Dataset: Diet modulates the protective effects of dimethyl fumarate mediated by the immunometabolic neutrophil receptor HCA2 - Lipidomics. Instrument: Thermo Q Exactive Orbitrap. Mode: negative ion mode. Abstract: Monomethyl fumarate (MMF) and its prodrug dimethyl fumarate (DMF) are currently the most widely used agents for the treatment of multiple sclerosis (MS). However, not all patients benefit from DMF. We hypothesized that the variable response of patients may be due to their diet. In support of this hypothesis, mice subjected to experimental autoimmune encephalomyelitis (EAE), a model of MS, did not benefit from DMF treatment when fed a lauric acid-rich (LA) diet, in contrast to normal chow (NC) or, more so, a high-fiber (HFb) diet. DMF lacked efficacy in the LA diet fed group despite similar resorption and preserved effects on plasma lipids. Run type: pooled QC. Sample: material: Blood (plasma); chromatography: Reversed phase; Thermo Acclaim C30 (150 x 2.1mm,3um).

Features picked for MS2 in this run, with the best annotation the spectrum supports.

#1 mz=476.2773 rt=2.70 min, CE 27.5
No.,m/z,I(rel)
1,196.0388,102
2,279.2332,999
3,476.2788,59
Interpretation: LPE 18:2, C23H44NO7P, [M-H]-; lysophosphatidylethanolamine by its class-specific fragments. The chain is known only by its carbons and double bonds.
Fragment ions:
  196.0388 C5H11NO5P-
  279.2332 C18H31O2-
  476.2788 C23H43NO7P- precursor

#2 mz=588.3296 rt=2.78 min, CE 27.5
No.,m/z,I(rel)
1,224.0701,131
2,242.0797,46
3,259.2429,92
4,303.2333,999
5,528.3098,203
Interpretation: Level 3: LPC 20:4 | C28H50NO7P | [M+HCOO]-.
Fragment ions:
  224.0701 C7H15NO5P-
  242.0797 C7H17NO6P-
  259.2429 C19H31-
  303.2333 C20H31O2-
  528.3098 C27H47NO7P-

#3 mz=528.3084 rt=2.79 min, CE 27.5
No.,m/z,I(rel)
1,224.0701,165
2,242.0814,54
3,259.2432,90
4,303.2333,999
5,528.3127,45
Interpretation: C27H47NO7P-; most likely C27H48NO7P as [M-H]-. No structure assigned. Likely class: Glycerophospholipids. (p = 0.99).
Fragment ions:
  224.0701 C7H15NO5P-
  242.0814 C7H17NO6P-
  259.2432 C19H31-
  303.2333 C20H31O2-
  528.3127 C27H47NO7P- precursor

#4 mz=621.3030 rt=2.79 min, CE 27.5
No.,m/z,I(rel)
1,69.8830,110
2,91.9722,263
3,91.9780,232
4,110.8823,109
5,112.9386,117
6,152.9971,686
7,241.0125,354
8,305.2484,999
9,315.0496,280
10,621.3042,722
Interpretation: Fragments are those of a lysophosphatidylinositol. Mass fits LPI 20:3, C29H51O12P, as [M-H]-.
Fragment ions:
  152.9971 C3H6O5P-
  241.0125 C6H10O8P-
  305.2484 C20H33O2-
  315.0496 C9H16O10P-
  621.3042 C29H50O12P- precursor

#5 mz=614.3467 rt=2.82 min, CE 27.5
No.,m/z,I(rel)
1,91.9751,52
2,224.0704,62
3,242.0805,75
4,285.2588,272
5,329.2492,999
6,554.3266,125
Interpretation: Lipid: LPC 22:5 (C30H52NO7P, [M+HCOO]-).
Fragment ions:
  224.0704 C7H15NO5P-
  242.0805 C7H17NO6P-
  285.2588 C21H33-
  329.2492 C22H33O2-
  554.3266 C29H49NO7P-

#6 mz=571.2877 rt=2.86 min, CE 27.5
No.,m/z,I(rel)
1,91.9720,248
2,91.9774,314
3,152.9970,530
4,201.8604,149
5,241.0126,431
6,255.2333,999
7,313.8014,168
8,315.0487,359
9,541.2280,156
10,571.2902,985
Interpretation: lysophosphatidylinositol; LPI 16:0; C25H49O12P; [M-H]-.
Fragment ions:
  152.9970 C3H6O5P-
  241.0126 C6H10O8P-
  255.2333 C16H31O2-
  315.0487 C9H16O10P-
  571.2902 C25H48O12P- precursor

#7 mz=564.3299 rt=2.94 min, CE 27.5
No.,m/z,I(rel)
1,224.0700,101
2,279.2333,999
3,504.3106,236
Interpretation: Fragments are those of a lysophosphatidylcholine. Mass fits LPC 18:2, C26H50NO7P, as [M+HCOO]-.
Fragment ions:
  224.0700 C7H15NO5P-
  279.2333 C18H31O2-
  504.3106 C25H47NO7P-

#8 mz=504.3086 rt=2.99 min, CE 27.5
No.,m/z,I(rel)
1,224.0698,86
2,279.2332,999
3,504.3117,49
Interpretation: C25H47NO7P-; most likely C25H48NO7P as [M-H]-. No structure assigned. Likely class: Glycerophospholipids. (p = 0.99).
Possible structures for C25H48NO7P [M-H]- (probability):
  0.13 CCCCCC=CCC=CCCCCCCCC(=O)OCC(O)COP(=O)(O)OCCN(C)C (in silico)
  0.13 CCCCCC=CCC=CCCCCCCCC(=O)OC(CO)COP(=O)(O)OCCN(C)C
  0.74 not listed
Fragment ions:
  224.0698 C7H15NO5P-
  279.2332 C18H31O2-
  504.3117 C25H47NO7P- precursor

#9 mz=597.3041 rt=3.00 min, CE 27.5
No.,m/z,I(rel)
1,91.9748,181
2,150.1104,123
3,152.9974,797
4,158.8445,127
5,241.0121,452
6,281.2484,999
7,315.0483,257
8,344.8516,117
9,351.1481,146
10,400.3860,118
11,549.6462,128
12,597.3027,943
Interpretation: Level 3: LPI 18:1 | C27H51O12P | [M-H]-. The chain is known only by its carbons and double bonds.
Fragment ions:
  152.9974 C3H6O5P-
  241.0121 C6H10O8P-
  281.2484 C18H33O2-
  597.3027 C27H50O12P- precursor

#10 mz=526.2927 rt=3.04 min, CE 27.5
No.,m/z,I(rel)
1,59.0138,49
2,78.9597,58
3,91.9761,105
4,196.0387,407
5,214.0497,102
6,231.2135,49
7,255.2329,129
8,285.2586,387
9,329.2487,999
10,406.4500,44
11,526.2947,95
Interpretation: Fragments are those of a lysophosphatidylethanolamine. Mass fits LPE 22:5, C27H46NO7P, as [M-H]-. Double-bond position and branching are not determined.
Fragment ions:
  59.0138 C2H3O2-
  78.9597 O3P-
  196.0387 C5H11NO5P-
  214.0497 C5H13NO6P-
  231.2135 C17H27-
  255.2329 C16H31O2-
  285.2586 C21H33-
  329.2487 C22H33O2-
  526.2947 C27H45NO7P- precursor

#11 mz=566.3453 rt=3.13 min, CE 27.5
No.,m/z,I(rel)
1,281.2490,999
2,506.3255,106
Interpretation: C27H53NO9P-; most likely C26H52NO7P as [M+HCOO]-. No structure assigned. Likely class: Glycerophospholipids. (p = 0.99).
Fragment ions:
  281.2490 C18H33O2-
  506.3255 C25H49NO7P-

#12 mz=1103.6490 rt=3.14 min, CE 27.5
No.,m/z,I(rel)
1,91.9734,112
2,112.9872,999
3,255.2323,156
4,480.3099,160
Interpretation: No confident match or formula.

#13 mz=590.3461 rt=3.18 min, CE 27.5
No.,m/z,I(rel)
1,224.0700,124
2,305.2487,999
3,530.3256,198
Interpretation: Lipid: LPC 20:3 (C28H52NO7P, [M+HCOO]-).
Fragment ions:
  224.0700 C7H15NO5P-
  305.2487 C20H33O2-
  530.3256 C27H49NO7P-

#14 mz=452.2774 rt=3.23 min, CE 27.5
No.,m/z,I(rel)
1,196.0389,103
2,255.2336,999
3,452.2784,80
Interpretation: Lipid: LPE 16:0 (C21H44NO7P, [M-H]-).
Fragment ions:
  196.0389 C5H11NO5P-
  255.2336 C16H31O2-
  452.2784 C21H43NO7P- precursor

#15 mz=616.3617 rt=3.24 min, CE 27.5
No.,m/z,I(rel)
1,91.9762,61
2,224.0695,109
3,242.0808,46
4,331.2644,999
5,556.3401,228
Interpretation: Lipid: LPC 22:4 (C30H54NO7P, [M+HCOO]-). The chain is known only by its carbons and double bonds.
Fragment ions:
  224.0695 C7H15NO5P-
  242.0808 C7H17NO6P-
  331.2644 C22H35O2-
  556.3401 C29H51NO7P-

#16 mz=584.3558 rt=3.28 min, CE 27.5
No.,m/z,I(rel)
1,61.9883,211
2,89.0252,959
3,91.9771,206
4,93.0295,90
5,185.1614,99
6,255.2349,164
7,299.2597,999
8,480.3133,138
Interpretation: The ion is C27H55NO10P-. (p = 0.97).
Fragment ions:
  89.0252 C3H5O3-
  255.2349 C16H31O2-
  299.2597 C18H35O3-
  480.3133 C23H47NO7P-

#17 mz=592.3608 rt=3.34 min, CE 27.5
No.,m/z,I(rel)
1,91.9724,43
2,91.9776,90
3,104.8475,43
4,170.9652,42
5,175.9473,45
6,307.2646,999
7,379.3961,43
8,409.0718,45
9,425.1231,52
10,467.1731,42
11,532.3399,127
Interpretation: Fragments are those of a lysophosphatidylcholine. Mass fits LPC 20:2, C28H54NO7P, as [M+HCOO]-. The chain is known only by its carbons and double bonds.
Fragment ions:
  307.2646 C20H35O2-
  379.3961 C26H51O-
  532.3399 C27H51NO7P-

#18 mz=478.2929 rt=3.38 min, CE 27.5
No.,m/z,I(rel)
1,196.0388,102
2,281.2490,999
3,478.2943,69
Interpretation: Lipid: LPE 18:1 (C23H46NO7P, [M-H]-).
Fragment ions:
  196.0388 C5H11NO5P-
  281.2490 C18H33O2-
  478.2943 C23H45NO7P- precursor

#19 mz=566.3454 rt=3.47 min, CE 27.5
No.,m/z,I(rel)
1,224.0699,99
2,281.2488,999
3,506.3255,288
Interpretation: [M+HCOO]- of LPC 18:1, C26H52NO7P (rule-based lipid annotation).
Fragment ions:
  224.0699 C7H15NO5P-
  281.2488 C18H33O2-
  506.3255 C25H49NO7P-

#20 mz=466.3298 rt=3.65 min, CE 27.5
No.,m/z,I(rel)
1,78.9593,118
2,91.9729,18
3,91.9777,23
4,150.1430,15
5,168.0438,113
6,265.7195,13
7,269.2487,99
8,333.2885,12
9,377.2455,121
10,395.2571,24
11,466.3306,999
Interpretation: The ion is C23H49NO6P-. (p = 0.94).
Fragment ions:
  78.9593 O3P-
  168.0438 C4H11NO4P-
  269.2487 C17H33O2-
  377.2455 C19H38O5P-
  395.2571 C19H40O6P-
  466.3306 C23H49NO6P- precursor

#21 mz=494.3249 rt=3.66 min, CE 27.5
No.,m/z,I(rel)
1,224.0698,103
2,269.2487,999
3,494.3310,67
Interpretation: The ion is C24H49NO7P-. (p = 0.97).
Fragment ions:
  224.0698 C7H15NO5P-
  269.2487 C17H33O2-
  494.3310 C24H49NO7P- precursor

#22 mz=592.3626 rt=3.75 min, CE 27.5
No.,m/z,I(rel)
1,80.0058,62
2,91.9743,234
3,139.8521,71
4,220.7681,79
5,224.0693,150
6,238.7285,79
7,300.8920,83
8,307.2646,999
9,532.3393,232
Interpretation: Lipid: LPC 20:2 (C28H54NO7P, [M+HCOO]-). Double-bond position and branching are not determined.
Fragment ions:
  224.0693 C7H15NO5P-
  307.2646 C20H35O2-
  532.3393 C27H51NO7P-

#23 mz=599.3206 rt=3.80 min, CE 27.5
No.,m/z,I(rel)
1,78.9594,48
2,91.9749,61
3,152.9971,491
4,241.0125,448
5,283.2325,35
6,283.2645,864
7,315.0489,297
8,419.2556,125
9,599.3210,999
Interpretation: [M-H]- of LPI 18:0, C27H53O12P (rule-based lipid annotation).
Fragment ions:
  78.9594 O3P-
  152.9971 C3H6O5P-
  241.0125 C6H10O8P-
  283.2645 C18H35O2-
  315.0489 C9H16O10P-
  419.2556 C21H40O6P-
  599.3210 C27H52O12P- precursor

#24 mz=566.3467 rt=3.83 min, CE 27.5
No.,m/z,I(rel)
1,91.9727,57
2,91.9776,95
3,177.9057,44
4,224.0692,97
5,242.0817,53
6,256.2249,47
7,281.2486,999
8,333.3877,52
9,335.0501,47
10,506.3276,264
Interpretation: Level 3: LPC 18:1 | C26H52NO7P | [M+HCOO]-.
Fragment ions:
  224.0692 C7H15NO5P-
  281.2486 C18H33O2-
  506.3276 C25H49NO7P-

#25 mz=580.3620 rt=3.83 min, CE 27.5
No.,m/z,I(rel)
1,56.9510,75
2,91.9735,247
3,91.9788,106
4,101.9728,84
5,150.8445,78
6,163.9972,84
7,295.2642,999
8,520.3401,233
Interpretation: [M+HCOO]- of LPC 19:1, C27H54NO7P (rule-based lipid annotation). Double-bond position and branching are not determined.
Fragment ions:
  295.2642 C19H35O2-
  520.3401 C26H51NO7P-

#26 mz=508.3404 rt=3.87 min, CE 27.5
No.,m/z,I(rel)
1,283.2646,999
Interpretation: C25H51NO7P-; most likely C25H52NO7P as [M-H]-. No structure assigned. (p = 0.98).
Possible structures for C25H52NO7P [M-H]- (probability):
  0.47 CCCCCCCCCCCCCCCCCC(=O)OCC(O)COP(=O)(O)OCCN(C)C
  0.53 not listed
Fragment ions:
  283.2646 C18H35O2-

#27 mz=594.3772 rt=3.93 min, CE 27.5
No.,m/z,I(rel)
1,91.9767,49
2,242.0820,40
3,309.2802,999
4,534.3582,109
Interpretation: Level 3: LPC 20:1 | C28H56NO7P | [M+HCOO]-.
Fragment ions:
  309.2802 C20H37O2-
  534.3582 C27H53NO7P-

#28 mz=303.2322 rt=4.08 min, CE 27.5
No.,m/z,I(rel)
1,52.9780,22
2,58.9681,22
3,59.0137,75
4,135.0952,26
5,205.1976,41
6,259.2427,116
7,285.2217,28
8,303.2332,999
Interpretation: C20H31O2-; most likely C20H32O2 as [M-H]-. No structure assigned. Likely class: Fatty Acyls. (p = 0.95).
Fragment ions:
  59.0137 C2H3O2-
  205.1976 C15H25-
  259.2427 C19H31-
  285.2217 C20H29O-
  303.2332 C20H31O2- precursor

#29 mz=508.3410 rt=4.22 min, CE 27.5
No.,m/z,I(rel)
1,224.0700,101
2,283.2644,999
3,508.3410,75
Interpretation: The ion is C25H51NO7P-. Likely class: Glycerophospholipids. (p = 1.00).
Fragment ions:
  224.0700 C7H15NO5P-
  283.2644 C18H35O2-
  508.3410 C25H51NO7P- precursor

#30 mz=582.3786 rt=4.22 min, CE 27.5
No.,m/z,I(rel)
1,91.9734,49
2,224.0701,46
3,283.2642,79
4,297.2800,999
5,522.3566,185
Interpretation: Level 3: LPC 19:0 | C27H56NO7P | [M+HCOO]-. Branching and the place of the chain on the backbone are not determined.
Fragment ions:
  224.0701 C7H15NO5P-
  283.2642 C18H35O2-
  297.2800 C19H37O2-
  522.3566 C26H53NO7P-

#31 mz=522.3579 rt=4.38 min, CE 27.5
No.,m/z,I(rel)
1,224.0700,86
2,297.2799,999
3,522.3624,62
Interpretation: C26H53NO7P-; most likely C26H54NO7P as [M-H]-. No structure assigned. Likely class: Glycerophospholipids. (p = 0.99).
Fragment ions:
  224.0700 C7H15NO5P-
  297.2799 C19H37O2-
  522.3624 C26H53NO7P- precursor

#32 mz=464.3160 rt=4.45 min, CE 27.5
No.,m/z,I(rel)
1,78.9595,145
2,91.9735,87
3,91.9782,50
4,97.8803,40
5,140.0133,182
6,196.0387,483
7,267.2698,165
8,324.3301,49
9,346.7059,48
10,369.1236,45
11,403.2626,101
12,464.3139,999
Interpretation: The ion is C23H47NO6P-. (p = 1.00).
Fragment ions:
  78.9595 O3P-
  140.0133 C2H7NO4P-
  196.0387 C5H11NO5P-
  267.2698 C18H35O-
  324.3301 C21H42NO-
  403.2626 C21H40O5P-
  464.3139 C23H47NO6P- precursor

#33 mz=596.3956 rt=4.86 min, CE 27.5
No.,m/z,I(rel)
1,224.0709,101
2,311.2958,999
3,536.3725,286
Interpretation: [M+HCOO]- of LPC 20:0, C28H58NO7P (rule-based lipid annotation).
Fragment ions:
  224.0709 C7H15NO5P-
  311.2958 C20H39O2-
  536.3725 C27H55NO7P-
